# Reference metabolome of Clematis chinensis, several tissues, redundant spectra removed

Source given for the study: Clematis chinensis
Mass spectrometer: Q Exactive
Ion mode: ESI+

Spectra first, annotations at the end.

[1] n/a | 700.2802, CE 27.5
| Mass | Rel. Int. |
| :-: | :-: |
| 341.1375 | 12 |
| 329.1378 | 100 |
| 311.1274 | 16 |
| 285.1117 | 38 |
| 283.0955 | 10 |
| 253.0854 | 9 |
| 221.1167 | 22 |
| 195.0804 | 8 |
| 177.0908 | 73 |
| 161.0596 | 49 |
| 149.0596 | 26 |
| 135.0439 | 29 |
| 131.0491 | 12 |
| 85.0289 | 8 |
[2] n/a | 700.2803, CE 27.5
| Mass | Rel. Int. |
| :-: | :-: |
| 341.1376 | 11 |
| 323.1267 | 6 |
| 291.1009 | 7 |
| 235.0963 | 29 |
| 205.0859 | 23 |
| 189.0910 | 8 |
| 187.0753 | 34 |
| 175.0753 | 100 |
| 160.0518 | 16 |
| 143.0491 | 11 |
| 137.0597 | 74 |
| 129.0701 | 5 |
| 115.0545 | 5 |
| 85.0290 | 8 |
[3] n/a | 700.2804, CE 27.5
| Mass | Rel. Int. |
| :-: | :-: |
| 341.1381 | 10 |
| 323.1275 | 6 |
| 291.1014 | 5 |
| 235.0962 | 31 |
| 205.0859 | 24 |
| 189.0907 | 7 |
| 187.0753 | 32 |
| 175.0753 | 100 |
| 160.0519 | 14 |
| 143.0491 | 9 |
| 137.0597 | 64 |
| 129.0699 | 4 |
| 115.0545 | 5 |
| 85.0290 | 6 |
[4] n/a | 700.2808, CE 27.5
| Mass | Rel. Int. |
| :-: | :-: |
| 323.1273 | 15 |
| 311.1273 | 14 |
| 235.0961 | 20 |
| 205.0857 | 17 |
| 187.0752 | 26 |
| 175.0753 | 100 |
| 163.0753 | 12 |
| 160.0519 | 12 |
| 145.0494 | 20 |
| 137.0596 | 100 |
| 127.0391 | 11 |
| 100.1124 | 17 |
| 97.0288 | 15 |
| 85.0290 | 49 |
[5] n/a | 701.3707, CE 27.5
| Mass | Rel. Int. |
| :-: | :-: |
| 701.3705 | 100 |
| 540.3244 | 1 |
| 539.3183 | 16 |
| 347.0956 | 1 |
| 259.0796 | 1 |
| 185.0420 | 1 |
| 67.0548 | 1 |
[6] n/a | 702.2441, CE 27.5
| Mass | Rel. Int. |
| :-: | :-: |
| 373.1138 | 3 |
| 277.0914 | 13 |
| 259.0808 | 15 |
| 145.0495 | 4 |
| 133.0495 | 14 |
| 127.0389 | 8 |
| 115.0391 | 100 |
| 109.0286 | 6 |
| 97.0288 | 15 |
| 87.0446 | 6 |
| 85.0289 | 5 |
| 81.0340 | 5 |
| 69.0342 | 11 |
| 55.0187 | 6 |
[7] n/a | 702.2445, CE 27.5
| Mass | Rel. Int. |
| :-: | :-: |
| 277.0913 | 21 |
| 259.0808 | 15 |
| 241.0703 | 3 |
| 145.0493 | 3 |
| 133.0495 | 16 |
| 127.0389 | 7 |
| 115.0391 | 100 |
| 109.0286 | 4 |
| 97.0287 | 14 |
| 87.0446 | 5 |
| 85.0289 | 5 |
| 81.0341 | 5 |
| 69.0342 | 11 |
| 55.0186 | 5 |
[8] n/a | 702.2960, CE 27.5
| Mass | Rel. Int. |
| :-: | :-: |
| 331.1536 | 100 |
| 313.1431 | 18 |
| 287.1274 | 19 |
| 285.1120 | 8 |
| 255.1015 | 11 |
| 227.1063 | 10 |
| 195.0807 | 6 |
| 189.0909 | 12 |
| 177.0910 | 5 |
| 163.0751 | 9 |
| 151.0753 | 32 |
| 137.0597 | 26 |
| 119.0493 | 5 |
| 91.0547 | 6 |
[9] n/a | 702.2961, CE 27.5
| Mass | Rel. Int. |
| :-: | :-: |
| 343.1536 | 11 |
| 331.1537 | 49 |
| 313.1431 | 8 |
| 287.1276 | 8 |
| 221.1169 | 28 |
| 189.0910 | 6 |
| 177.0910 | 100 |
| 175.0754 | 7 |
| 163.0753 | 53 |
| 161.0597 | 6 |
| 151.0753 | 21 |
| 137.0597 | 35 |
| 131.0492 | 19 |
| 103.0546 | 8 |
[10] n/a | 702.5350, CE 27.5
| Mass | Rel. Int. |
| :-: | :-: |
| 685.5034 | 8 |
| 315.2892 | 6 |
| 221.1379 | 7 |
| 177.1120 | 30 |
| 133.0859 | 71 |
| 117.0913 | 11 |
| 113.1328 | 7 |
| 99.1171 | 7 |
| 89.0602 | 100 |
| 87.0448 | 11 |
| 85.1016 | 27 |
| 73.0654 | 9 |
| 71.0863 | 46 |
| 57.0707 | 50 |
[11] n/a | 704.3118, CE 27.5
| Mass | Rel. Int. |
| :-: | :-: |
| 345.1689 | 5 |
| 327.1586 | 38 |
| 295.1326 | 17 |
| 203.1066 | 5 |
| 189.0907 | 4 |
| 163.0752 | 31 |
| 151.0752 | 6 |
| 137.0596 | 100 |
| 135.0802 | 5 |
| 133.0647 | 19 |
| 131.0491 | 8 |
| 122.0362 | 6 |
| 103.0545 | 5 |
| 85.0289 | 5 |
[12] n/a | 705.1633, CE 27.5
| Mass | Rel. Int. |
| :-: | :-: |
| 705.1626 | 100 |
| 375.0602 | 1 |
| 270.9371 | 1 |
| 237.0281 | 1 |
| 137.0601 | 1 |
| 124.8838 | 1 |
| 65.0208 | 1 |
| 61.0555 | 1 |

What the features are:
1 (700.2802): Likely formula C32H42O16 ([M+NH4]+, ion C32H46NO16+). Likely class: 2-arylbenzofuran flavonoids.
Peaks:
- 341.1375: C20H21O5+
- 329.1378: C19H21O5+
- 311.1274: C19H19O4+
- 285.1117: C17H17O4+
- 283.0955: C17H15O4+
- 253.0854: C16H13O3+
- 221.1167: C13H17O3+
- 195.0804: C14H11O+
- 177.0908: C11H13O2+
- 161.0596: C10H9O2+
- 149.0596: C9H9O2+
- 135.0439: C8H7O2+
- 131.0491: C9H7O+
- 85.0289: C4H5O2+
2 (700.2803): [M+NH4]+ of Pinoresinol diglucoside (C32H42O16); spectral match. COc1cc(C2OCC3C(c4ccc(OC5OC(CO)C(O)C(O)C5O)c(OC)c4)OCC23)ccc1OC1OC(CO)C(O)C(O)C1O A positional isomer or stereoisomer could give the same spectrum. (Lignans, neolignans and related compounds > Lignan glycosides).
Peaks:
- 341.1376: C20H21O5+
- 323.1267: C20H19O4+
- 235.0963: C13H15O4+
- 205.0859: C12H13O3+
- 189.0910: C12H13O2+
- 187.0753: C12H11O2+
- 175.0753: C11H11O2+
- 160.0518: C10H8O2+•
- 143.0491: C10H7O+
- 137.0597: C8H9O2+
- 129.0701: C10H9+
- 115.0545: C9H7+
- 85.0290: C4H5O2+
3 (700.2804): Putatively Pinoresinol diglucoside (C32H42O16, [M+NH4]+): COc1cc(C2OCC3C(c4ccc(OC5OC(CO)C(O)C(O)C5O)c(OC)c4)OCC23)ccc1OC1OC(CO)C(O)C(O)C1O No standard was run, so an isomer is possible. Compound class: Lignan glycosides.
Peaks:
- 341.1381: C20H21O5+
- 323.1275: C20H19O4+
- 235.0962: C13H15O4+
- 205.0859: C12H13O3+
- 189.0907: C12H13O2+
- 187.0753: C12H11O2+
- 175.0753: C11H11O2+
- 160.0519: C10H8O2+•
- 143.0491: C10H7O+
- 137.0597: C8H9O2+
- 129.0699: C10H9+
- 115.0545: C9H7+
- 85.0290: C4H5O2+
4 (700.2808): The ion is C32H46NO16+. Likely class: Lignan glycosides.
Peaks:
- 323.1273: C20H19O4+
- 311.1273: C19H19O4+
- 235.0961: C13H15O4+
- 205.0857: C12H13O3+
- 187.0752: C12H11O2+
- 175.0753: C11H11O2+
- 163.0753: C10H11O2+
- 160.0519: C10H8O2+•
- 145.0494: C6H9O4+
- 137.0596: C8H9O2+
- 127.0391: C6H7O3+
- 97.0288: C5H5O2+
- 85.0290: C4H5O2+
5 (701.3707): Not annotated.
6 (702.2441): Likely formula C27H40O20 ([M+NH4]+, ion C27H44NO20+).
Peaks:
- 277.0914: C11H17O8+
- 259.0808: C11H15O7+
- 133.0495: C5H9O4+
- 127.0389: C6H7O3+
- 115.0391: C5H7O3+
- 109.0286: C6H5O2+
- 97.0288: C5H5O2+
- 87.0446: C4H7O2+
- 85.0289: C4H5O2+
- 81.0340: C5H5O+
- 69.0342: C4H5O+
- 55.0187: C3H3O+
7 (702.2445): Likely formula C27H40O20 ([M+NH4]+, ion C27H44NO20+).
Peaks:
- 277.0913: C11H17O8+
- 259.0808: C11H15O7+
- 133.0495: C5H9O4+
- 127.0389: C6H7O3+
- 115.0391: C5H7O3+
- 109.0286: C6H5O2+
- 97.0287: C5H5O2+
- 87.0446: C4H7O2+
- 85.0289: C4H5O2+
- 81.0341: C5H5O+
- 69.0342: C4H5O+
- 55.0186: C3H3O+
8 (702.2960): Likely formula C32H44O16 ([M+NH4]+, ion C32H48NO16+). Likely class: 2-arylbenzofuran flavonoids.
Peaks:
- 331.1536: C19H23O5+
- 313.1431: C19H21O4+
- 287.1274: C17H19O4+
- 285.1120: C17H17O4+
- 255.1015: C16H15O3+
- 227.1063: C15H15O2+
- 195.0807: C14H11O+
- 189.0909: C12H13O2+
- 177.0910: C11H13O2+
- 163.0751: C10H11O2+
- 151.0753: C9H11O2+
- 137.0597: C8H9O2+
- 119.0493: C8H7O+
- 91.0547: C7H7+
9 (702.2961): Likely formula C32H44O16 ([M+NH4]+, ion C32H48NO16+). Likely class: 2-arylbenzofuran flavonoids.
Peaks:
- 343.1536: C20H23O5+
- 331.1537: C19H23O5+
- 313.1431: C19H21O4+
- 287.1276: C17H19O4+
- 221.1169: C13H17O3+
- 189.0910: C12H13O2+
- 177.0910: C11H13O2+
- 175.0754: C11H11O2+
- 163.0753: C10H11O2+
- 161.0597: C10H9O2+
- 151.0753: C9H11O2+
- 137.0597: C8H9O2+
- 131.0492: C9H7O+
- 103.0546: C8H7+
10 (702.5350): Likely formula C35H72O12 ([M+NH4]+, ion C35H76NO12+). Likely class: Organooxygen compounds.
Ranked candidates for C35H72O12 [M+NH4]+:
- CCCCCCCCCCCCCOCCOCCOCCOCCOCCOCCOCCOCCOCCOCCOCCO: 30%
- CC(C)CCCCCCCCCCOCCOCCOCCOCCOCCOCCOCCOCCOCCOCCOCCO: 8%
- not listed: 62%
Peaks:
- 315.2892: C19H39O3+
- 221.1379: C10H21O5+
- 177.1120: C8H17O4+
- 133.0859: C6H13O3+
- 117.0913: C6H13O2+
- 113.1328: C8H17+
- 99.1171: C7H15+
- 89.0602: C4H9O2+
- 87.0448: C4H7O2+
- 85.1016: C6H13+
- 73.0654: C4H9O+
- 71.0863: C5H11+
- 57.0707: C4H9+
11 (704.3118): Likely formula C32H46O16 ([M+NH4]+, ion C32H50NO16+). Likely class: Lignan glycosides.
Ranked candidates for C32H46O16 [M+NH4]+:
- Secoisolariciresinol diglucoside, COc1cc(CC(COC2OC(CO)C(O)C(O)C2O)C(COC2OC(CO)C(O)C(O)C2O)Cc2ccc(O)c(OC)c2)ccc1O: 30%
- COc1cc(CC(C)(OC2OC(CO)C(O)C(O)C2O)C(C)(Cc2ccc(O)c(OC)c2)OC2OC(CO)C(O)C(O)C2O)ccc1O: 5%
- not listed: 65%
Peaks:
- 345.1689: C20H25O5+
- 327.1586: C20H23O4+
- 295.1326: C19H19O3+
- 203.1066: C13H15O2+
- 163.0752: C10H11O2+
- 151.0752: C9H11O2+
- 137.0596: C8H9O2+
- 135.0802: C9H11O+
- 133.0647: C9H9O+
- 131.0491: C9H7O+
- 103.0545: C8H7+
- 85.0289: C4H5O2+
12 (705.1633): Not annotated.
